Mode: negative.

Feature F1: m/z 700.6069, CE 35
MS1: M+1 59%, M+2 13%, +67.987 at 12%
654.607 100 C40H80NO5- loss of CH2O2
369.337 10 C23H45O3-
323.332 7 C22H43O-
424.380 6 C26H50NO3-
339.328 5 C22H43O2-
142.974 5
412.380 5 C25H50NO3-
522.342 5
654.447 5
253.217 5 C16H29O2-
628.945 4
264.776 4
514.194 4
242.937 4
Annotation: Ion C41H82NO7-, likely [M+HCOO]- of C40H81NO5; structure open. Class: Sphingolipids. Eluted at 9.1 min.

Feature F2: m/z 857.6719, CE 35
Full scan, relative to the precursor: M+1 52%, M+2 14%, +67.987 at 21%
797.651 100 C46H90N2O6P- loss of C2H4O2
168.042 16 C4H11NO4P-
Annotation: Lipid SM 42:2;O2 (C47H93N2O6P, [M+HCOO]-); chains and positions are not fixed. Eluted at 9.1 min.

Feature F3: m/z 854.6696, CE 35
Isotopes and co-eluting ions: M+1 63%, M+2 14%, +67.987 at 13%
808.664 100 C48H90NO8- loss of CH2O2
646.611 21 C42H80NO3-
306.234 9
355.692 9
375.377 8
124.022 6
135.910 5
101.024 5 C4H5O3-
108.057 5
96.983 5
Annotation: Composition C49H92NO10-; not identified further. Eluted at 9.1 min.

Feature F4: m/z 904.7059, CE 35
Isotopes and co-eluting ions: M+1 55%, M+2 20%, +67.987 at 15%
858.700 100 C49H96NO10- loss of CH2O2
466.426 17 C29H56NO3-
365.376 8 C25H49O-
112.985 6
282.210 5
273.337 5
124.849 5
124.854 4
Annotation: Composition C50H98NO12-; not identified further. Eluted at 9.2 min.

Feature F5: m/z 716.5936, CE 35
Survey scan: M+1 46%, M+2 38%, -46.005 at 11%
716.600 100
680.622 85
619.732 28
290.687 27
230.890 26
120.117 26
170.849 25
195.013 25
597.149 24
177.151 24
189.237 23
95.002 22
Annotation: Unknown. Eluted at 9.2 min.

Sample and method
Source: Homo sapiens
Acquired on: Obitrap ID-X Tribrid
Study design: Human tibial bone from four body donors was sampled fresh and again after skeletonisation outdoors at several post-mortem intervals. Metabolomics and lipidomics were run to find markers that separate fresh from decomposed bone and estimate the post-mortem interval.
Decomposition stage: Skeletonised
Method: HILIC, negative ESI, metabolomics
Clinical group: deceased body donor
Material: tibial bone
Time: 834 days post-mortem
Title: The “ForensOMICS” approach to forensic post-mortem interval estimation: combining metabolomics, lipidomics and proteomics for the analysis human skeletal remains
